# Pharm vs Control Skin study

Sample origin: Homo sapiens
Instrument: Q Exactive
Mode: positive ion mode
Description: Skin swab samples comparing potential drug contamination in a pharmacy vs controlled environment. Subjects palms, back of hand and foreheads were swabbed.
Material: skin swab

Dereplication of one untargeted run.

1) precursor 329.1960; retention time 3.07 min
81.0702;192 "C6H9+", 83.0495;156 "C5H7O+", 95.0855;187 "C7H11+", 107.0854;232 "C8H11+", 109.1015;181 "C8H13+"
111.0806;240 "C7H11O+", 123.0805;209, 125.0963;438 "C8H13O+", 137.0963;452 "C9H13O+", 139.0755;368 "C8H11O2+"
139.1117;165 "C9H15O+", 149.0963;613 "C10H13O+", 153.0911;182 "C9H13O2+", 167.1069;1000 "C10H15O2+", 195.1015;586 "C11H15O3+"
263.1639;214 "C16H23O3+ (CH6O3 lost)", 275.1647;310 "C17H23O3+ (3 H2O lost)", 281.1746;278 "C16H25O4+ (CH4O2 lost)", 293.1750;659 "C17H25O4+ (2 H2O lost)", 311.1280;174
311.1852;206 "C17H27O5+ (H2O lost)", 329.1941;162 "C17H29O6+ precursor"
Which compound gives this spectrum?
The ion is C17H29O6+.

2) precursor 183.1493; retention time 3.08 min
57.0704;82 "C4H9+", 72.0811;1000 "C4H10N+", 95.0493;106 "C6H7O+ (C4H12N2 lost)", 123.0442;123, 155.0704;47
156.1386;82 "C9H18NO+ (HCN lost)"
Which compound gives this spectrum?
The ion is C10H19N2O+.

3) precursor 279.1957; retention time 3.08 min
81.0702;530 "C6H9+", 93.0701;584 "C7H9+", 95.0857;822 "C7H11+", 99.0443;463 "C5H7O2+", 99.0807;555 "C6H11O+"
105.0700;716 "C8H9+", 107.0491;817 "C7H7O+", 107.0857;497 "C8H11+", 109.0648;702 "C7H9O+", 111.0806;446 "C7H11O+"
119.0857;384 "C9H11+", 121.1012;821 "C9H13+", 123.0806;604, 125.0599;512 "C7H9O2+", 125.0965;608 "C8H13O+"
133.0648;393 "C9H9O+", 133.1012;690 "C10H13+", 137.0959;376 "C9H13O+", 151.1116;493 "C10H15O+", 161.1326;1000 "C12H17+"
185.0964;597, 261.1859;456 "C17H25O2+ (H2O lost)"
Which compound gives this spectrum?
The ion is C17H27O3+.

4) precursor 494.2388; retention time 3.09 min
107.0493;1000 "C7H7O+", 133.0650;703 "C9H9O+", 149.0602;72 "C9H9O2+", 177.0912;105 "C11H13O2+", 191.1070;117 "C12H15O2+"
279.1394;41, 297.1489;183 "C19H21O3+"
Identity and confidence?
Putatively 1,7-bis(4-hydroxyphenyl)-5-[(2R,3R,4S,5S,6R)-3,4,5-trihydroxy-6-(hydroxymethyl)oxan-2-yl]oxyheptan-3-one (C25H32O9, [M+NH4]+): c1(O)ccc(CCC(CC(=O)CCc2ccc(O)cc2)OC2OC(CO)C(O)C(O)C2O)cc1 Regioisomers cannot be ruled out by MS2. Compound class: Phenylpropanoids and polyketides > Diarylheptanoids.

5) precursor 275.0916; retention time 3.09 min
93.0697;70 "C7H9+", 95.0856;88 "C7H11+", 99.0443;53 "C5H7O2+", 107.0493;1000 "C7H7O+", 119.0856;75 "C9H11+"
131.0858;41 "C10H11+", 137.0963;119, 142.0948;43, 145.1009;43 "C11H13+", 147.1170;54
169.0499;161 "C8H9O4+", 171.1173;79, 189.1276;66, 247.0968;51 "C14H15O4+ (CO lost)", 257.1906;44
275.0909;133 "C15H15O5+ precursor"
Which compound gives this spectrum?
Likely formula C15H14O5 ([M+H]+, ion C15H15O5+).
Chance of each structure for C15H14O5 [M+H]+: phloretin, O=C(CCc1ccc(O)cc1)c1c(O)cc(O)cc1O, p=30%; something else, p=70%

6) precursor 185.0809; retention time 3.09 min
110.0364;53, 125.0598;378 "C7H9O2+ (C2H4O2 lost)", 153.0549;1000 "C8H9O3+ (CH4O lost)", 154.0626;260 "C8H10O3+•", 185.0811;332 "C9H13O4+ precursor"
Which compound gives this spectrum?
[M+H]+, C9H12O4, COc1cc(O)cc(OC)c1OC, 3,4,5-Trimethoxyphenol [level 2]. Belongs to Benzenoids / Phenols.

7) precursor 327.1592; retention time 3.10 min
59.0497;93 "C3H7O+", 103.0543;52 "C8H7+", 105.0700;41 "C8H9+", 107.0856;45 "C8H11+", 109.0649;40 "C7H9O+"
121.0650;68 "C8H9O+", 125.0962;45 "C8H13O+", 131.0493;172 "C9H7O+", 133.0649;460 "C9H9O+", 135.0805;111 "C9H11O+"
137.0599;1000 "C8H9O2+", 145.0649;79 "C10H9O+", 151.0756;157 "C9H11O2+", 163.0756;828 "C10H11O2+", 263.1069;57 "C18H15O2+ (C2H8O2 lost)"
295.1331;121 "C19H19O3+ (CH4O lost)", 327.1590;91 "C20H23O4+ precursor"
What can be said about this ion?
The ion is C20H23O4+.
Chance of each structure: Secoisolariciresinol, COc1cc(CC(CO)C(CO)Cc2ccc(O)c(OC)c2)ccc1O as [M+H-2H2O]+, p=30%; COc1ccc2c(c1)CC(C1COc3ccc(OC)cc3C1)CO2 as [M+H]+, p=3%; something else, p=67%

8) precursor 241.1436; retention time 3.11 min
55.0548;121 "C4H7+", 83.0494;111 "C5H7O+", 93.0700;188 "C7H9+", 95.0857;897 "C7H11+", 99.0442;326 "C5H7O2+"
101.0599;649 "C5H9O2+", 107.0857;141 "C8H11+", 119.0857;152 "C9H11+", 121.1013;1000 "C9H13+", 123.0806;140
125.0962;248 "C8H13O+", 129.0548;389 "C6H9O3+", 135.1167;110 "C10H15+", 137.0963;237 "C9H13O+", 139.1119;433 "C9H15O+"
145.1013;124 "C11H13+ (C2H8O4 lost)", 163.1120;445 "C11H15O+ (C2H6O3 lost)", 165.0913;181 "C10H13O2+ (C3H8O2 lost)", 181.1226;829 "C11H17O2+ (C2H4O2 lost)", 205.1229;148 "C13H17O2+ (2 H2O lost)"
223.1334;215 "C13H19O3+ (H2O lost)", 241.1432;149 "C13H21O4+ precursor"
What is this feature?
The ion is C13H21O4+.

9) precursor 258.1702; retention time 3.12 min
55.0548;44 "C4H7+", 93.0699;55 "C7H9+", 95.0857;1000 "C7H11+", 101.0599;388 "C5H9O2+", 119.0857;83 "C9H11+"
121.1013;581 "C9H13+", 129.0548;421 "C6H9O3+", 135.1167;43 "C10H15+", 139.1119;268 "C9H15O+", 145.1014;65 "C11H13+"
163.1120;319 "C11H15O+ (C2H9NO3 lost)", 165.0911;87 "C10H13O2+ (C3H11NO2 lost)", 181.1226;666 "C11H17O2+ (C2H7NO2 lost)", 183.1017;225 "C10H15O3+ (C3H9NO lost)", 205.1228;138 "C13H17O2+ (2 H2O + NH3 lost)"
223.1334;306 "C13H19O3+ (H2O + NH3 lost)", 241.1439;570 "C13H21O4+ (NH3 lost)"
What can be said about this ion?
The ion is C13H24NO4+.

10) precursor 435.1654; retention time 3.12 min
107.0493;159 "C7H7O+", 127.0394;62 "C6H7O3+", 139.0502;53, 159.0808;42 "C11H11O+", 167.0706;527 "C9H11O3+"
173.0602;47 "C11H9O2+", 181.0498;1000 "C9H9O4+", 187.0757;106 "C12H11O2+", 205.0864;48 "C12H13O3+", 219.1015;53 "C13H15O3+"
221.0816;66 "C12H13O4+", 233.0811;496 "C13H13O4+", 263.0923;95 "C14H15O5+", 387.1458;50, 417.1555;104 "C22H25O8+ (H2O lost)"
What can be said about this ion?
Likely formula C22H26O9 ([M+H]+, ion C22H27O9+). Class: Furanoid lignans.
Chance of each structure for C22H26O9 [M+H]+: Ciwujiatone, COc1cc(C(=O)C2COC(c3cc(OC)c(O)c(OC)c3)C2CO)cc(OC)c1O, p=45%; something else, p=55%

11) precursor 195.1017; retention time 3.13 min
55.0185;128 "C3H3O+", 67.0547;204 "C5H7+", 69.0703;242 "C5H9+", 79.0545;424 "C6H7+", 81.0702;562 "C6H9+"
83.0494;164 "C5H7O+", 91.0544;145 "C7H7+", 93.0700;1000 "C7H9+", 95.0493;116 "C6H7O+", 95.0857;151 "C7H11+"
99.0443;124, 105.0701;239 "C8H9+ (C3H6O3 lost)", 107.0493;214 "C7H7O+ (C4H8O2 lost)", 107.0857;504 "C8H11+ (C3H4O3 lost)", 111.0442;157 "C6H7O2+ (C5H8O lost)"
119.0857;95 "C9H11+ (C2H4O3 lost)", 121.0649;114 "C8H9O+ (C3H6O2 lost)", 121.1013;727 "C9H13+ (C2H2O3 lost)", 125.0598;102 "C7H9O2+ (C4H6O lost)", 131.0857;991
135.0805;127 "C9H11O+ (C2H4O2 lost)", 149.0963;973 "C10H13O+ (CH2O2 lost)"
What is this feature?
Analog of Dihydroactinidiolide (CC1(C)CCCC2(C)OC(=O)C=C12); mass difference +13.9793, +O -H2. (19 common, 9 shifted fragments) Ion C11H15O3+, neutral C11H14O3. The formula is firmer than the structure.

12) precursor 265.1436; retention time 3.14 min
95.0492;230 "C6H7O+", 99.0442;267 "C5H7O2+", 105.0701;175 "C8H9+", 109.0648;249 "C7H9O+", 111.0441;184 "C6H7O2+"
119.0855;284 "C9H11+", 121.0285;223 "C7H5O2+", 123.0803;214, 135.0806;215 "C9H11O+", 137.0964;171 "C9H13O+"
145.1012;224 "C11H13+", 147.0802;195 "C10H11O+", 149.0964;173 "C10H13O+", 159.1169;231 "C12H15+", 161.0962;231 "C11H13O+"
173.0599;166, 175.0754;185 "C11H11O2+ (C4H10O2 lost)", 187.1116;206 "C13H15O+ (C2H6O3 lost)", 193.0858;330 "C11H13O3+ (C4H8O lost)", 205.1219;197 "C13H17O2+ (C2H4O2 lost)"
247.1321;270, 265.1428;1000 "C15H21O4+ precursor"
What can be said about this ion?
The ion is C15H21O4+.
Chance of each structure: artemisinin, CC1CCC2C(C)C(=O)OC3OC4(C)CCC1C32OO4 as [M+H-H2O]+, p=12%; 3-Deoxy-11,13-dihydroisosecotanapartholide, CC(=O)CCC1C(C)C(=O)OC1C1=C(C)CCC1=O as [M+H]+, p=3%; something else, p=85%

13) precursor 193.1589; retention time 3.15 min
55.0548;161 "C4H7+", 71.0496;198 "C4H7O+", 79.0546;141 "C6H7+", 81.0703;174 "C6H9+", 91.0544;151 "C7H7+"
93.0700;361 "C7H9+", 95.0493;114 "C6H7O+ (C7H14 lost)", 95.0857;128 "C7H11+ (C6H10O lost)", 99.0442;431, 105.0701;961 "C8H9+ (C5H12O lost)"
107.0857;854 "C8H11+ (C5H10O lost)", 119.0858;439 "C9H11+ (C4H10O lost)", 133.0650;451, 133.1013;1000 "C10H13+ (C3H8O lost)", 135.0808;181 "C9H11O+ (C4H10 lost)"
135.1170;585 "C10H15+ (C3H6O lost)", 147.1171;441 "C11H15+ (C2H6O lost)", 157.1013;121, 161.0599;570, 175.1119;229
175.1484;370 "C13H19+ (H2O lost)", 193.1589;229 "C13H21O+ precursor"
What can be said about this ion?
The ion is C13H21O+.

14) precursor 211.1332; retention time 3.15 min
71.0496;114 "C4H7O+", 93.0701;123 "C7H9+", 95.0493;126 "C6H7O+", 95.0856;126 "C7H11+", 99.0442;260 "C5H7O2+"
105.0337;596 "C7H5O+", 105.0700;160 "C8H9+", 107.0857;266 "C8H11+", 109.0650;161 "C7H9O+", 109.1012;97 "C8H13+"
119.0857;293 "C9H11+ (C3H8O3 lost)", 123.0805;95, 133.1013;200 "C10H13+ (C2H6O3 lost)", 135.0806;116 "C9H11O+ (C3H8O2 lost)", 135.1169;81 "C10H15+ (C2H4O3 lost)"
137.0961;123 "C9H13O+ (C3H6O2 lost)", 149.0600;1000 "C9H9O2+ (C3H10O lost)", 151.1120;130 "C10H15O+ (C2H4O2 lost)", 153.0913;531 "C9H13O2+ (C3H6O lost)", 175.1122;108 "C12H15O+ (2 H2O lost)"
175.1484;115, 193.1227;131 "C12H17O2+ (H2O lost)"
What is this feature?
The ion is C12H19O3+.

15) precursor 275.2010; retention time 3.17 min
93.0701;380 "C7H9+", 95.0856;255 "C7H11+", 99.0444;467 "C5H7O2+", 105.0699;277 "C8H9+", 107.0857;420 "C8H11+"
109.0650;302 "C7H9O+", 109.1013;365 "C8H13+", 119.0859;392 "C9H11+", 121.1013;283 "C9H13+", 123.0805;624
125.0963;274 "C8H13O+", 133.1016;523 "C10H13+", 135.0804;877 "C9H11O+", 135.1171;506 "C10H15+", 147.1170;656 "C11H15+"
149.0962;1000 "C10H13O+", 159.1171;356 "C12H15+", 175.1482;370 "C13H19+", 189.1278;279 "C13H17O+ (C5H10O lost)", 199.1486;277 "C15H19+ (C3H8O2 lost)"
257.1896;323 "C18H25O+ (H2O lost)", 275.2014;702 "C18H27O2+ precursor"
What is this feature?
The ion is C18H27O2+.

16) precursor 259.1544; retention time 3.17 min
55.0548;60 "C4H7+", 57.0341;185 "C3H5O+", 67.0547;89 "C5H7+", 69.0703;283 "C5H9+", 79.0545;105 "C6H7+"
81.0702;335 "C6H9+", 83.0493;72 "C5H7O+", 93.0701;259 "C7H9+", 95.0856;156 "C7H11+", 97.0649;164 "C6H9O+"
97.1014;154 "C7H13+", 107.0857;68 "C8H11+", 111.1170;111 "C8H15+", 121.1014;754 "C9H13+", 131.0858;71 "C10H11+"
139.1119;1000 "C9H15O+", 149.0963;108 "C10H13O+", 167.1068;44 "C10H15O2+ (C3H8O3 lost)", 185.1174;245 "C10H17O3+ (C3H6O2 lost)", 203.1280;795 "C10H19O4+ (C3H4O lost)"
241.1437;100 "C13H21O4+ (H2O lost)", 259.1544;765 "C13H23O5+ precursor"
What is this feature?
Tentative composition C13H23O5+.
Chance of each structure for C13H22O5 [M+H]+: 10-(oxiran-2-ylmethoxy)-10-oxodecanoic acid, O=C(O)CCCCCCCCC(=O)OCC1CO1, p=25%; something else, p=75%

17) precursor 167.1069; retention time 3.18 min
67.0547;154 "C5H7+", 71.0495;96 "C4H7O+ (C6H8O lost)", 79.0546;248 "C6H7+ (C4H8O2 lost)", 81.0702;270 "C6H9+ (C4H6O2 lost)", 84.9599;113
85.0650;354 "C5H9O+ (C5H6O lost)", 93.0701;347 "C7H9+ (C3H6O2 lost)", 95.0857;271 "C7H11+ (C3H4O2 lost)", 105.0700;105 "C8H9+ (C2H6O2 lost)", 107.0492;117 "C7H7O+ (C3H8O lost)"
107.0857;1000 "C8H11+ (C2H4O2 lost)", 109.0650;524 "C7H9O+ (C3H6O lost)", 121.0653;108 "C8H9O+ (C2H6O lost)", 121.1013;461 "C9H13+ (CH2O2 lost)", 123.0442;133 "C7H7O2+ (C3H8 lost)"
123.0806;128, 125.0963;157 "C8H13O+ (C2H2O lost)", 131.0856;146 "C10H11+ (2 H2O lost)", 149.0602;109, 149.0963;384 "C10H13O+ (H2O lost)"
149.1329;108, 167.1071;337 "C10H15O2+ precursor"
What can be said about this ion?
The ion is C10H15O2+.

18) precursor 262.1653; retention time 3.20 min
67.0546;81 "C5H7+", 109.1012;104 "C8H13+", 111.0442;254 "C6H7O2+", 111.0802;68 "C7H11O+", 121.1015;47 "C9H13+"
135.1170;55 "C10H15+", 145.1013;64 "C11H13+", 147.1170;45 "C11H15+", 149.0965;48 "C10H13O+", 153.1277;114 "C10H17O+"
163.1120;371 "C11H15O+ (CH9NO4 lost)", 173.0966;98 "C12H13O+ (H11NO4 lost)", 181.1226;451 "C11H17O2+ (CH7NO3 lost)", 191.1068;768 "C12H15O2+ (H9NO3 lost)", 209.1175;267 "C12H17O3+ (2 H2O + NH3 lost)"
227.1281;1000 "C12H19O4+ (H2O + NH3 lost)"
Which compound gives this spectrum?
Likely formula C12H20O5 ([M+NH4]+, ion C12H24NO5+).
Chance of each structure for C12H20O5 [M+NH4]+: 4-Oxododecanedioic acid, O=C(O)CCCCCCCC(=O)CCC(=O)O, p=30%; 6-Oxododecanedioic acid, O=C(O)CCCCCC(=O)CCCCC(=O)O, p=4%; something else, p=66%

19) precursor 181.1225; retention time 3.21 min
57.0340;1000 "C3H5O+", 79.0545;87 "C6H7+", 81.0702;87 "C6H9+", 83.0493;97 "C5H7O+ (C6H10O lost)", 93.0700;238 "C7H9+ (C4H8O2 lost)"
95.0493;584 "C6H7O+ (C5H10O lost)", 97.0649;91 "C6H9O+ (C5H8O lost)", 99.0443;204 "C5H7O2+ (C6H10 lost)", 107.0857;171 "C8H11+ (C3H6O2 lost)", 109.1015;163 "C8H13+ (C3H4O2 lost)"
111.0807;94 "C7H11O+ (C4H6O lost)", 121.0650;180 "C8H9O+ (C3H8O lost)", 121.1014;260 "C9H13+ (C2H4O2 lost)", 123.0443;85 "C7H7O2+ (C4H10 lost)", 123.0806;176
125.0596;120 "C7H9O2+ (C4H8 lost)", 135.0806;187 "C9H11O+ (C2H6O lost)", 137.0965;87 "C9H13O+ (C2H4O lost)", 149.0603;93, 163.0758;275
163.1120;137 "C11H15O+ (H2O lost)", 181.1222;150 "C11H17O2+ precursor"
Identity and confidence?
The ion is C11H17O2+. May be an in-source fragment.

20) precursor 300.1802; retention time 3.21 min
93.0701;49 "C7H9+", 99.0442;384 "C5H7O2+", 101.0599;193 "C5H9O2+", 109.0649;47 "C7H9O+", 129.0547;70 "C6H9O3+"
137.0963;160 "C9H13O+", 165.0914;103 "C10H13O2+", 167.1068;59 "C10H15O2+", 183.1019;162 "C10H15O3+", 187.1124;71 "C13H15O+"
205.1226;308 "C13H17O2+ (C2H9NO3 lost)", 223.1333;677 "C13H19O3+ (C2H7NO2 lost)", 229.1231;59 "C15H17O2+ (H9NO3 lost)", 247.1333;459 "C15H19O3+ (2 H2O + NH3 lost)", 265.1439;1000 "C15H21O4+ (H2O + NH3 lost)"
283.1544;474 "C15H23O5+ (NH3 lost)"
Which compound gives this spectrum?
Likely formula C15H22O5 ([M+NH4]+, ion C15H26NO5+).
Chance of each structure for C15H22O5 [M+NH4]+: 2,5,8,11,14-Pentadecanepentone, CC(=O)CCC(=O)CCC(=O)CCC(=O)CCC(C)=O, p=13%; something else, p=87%
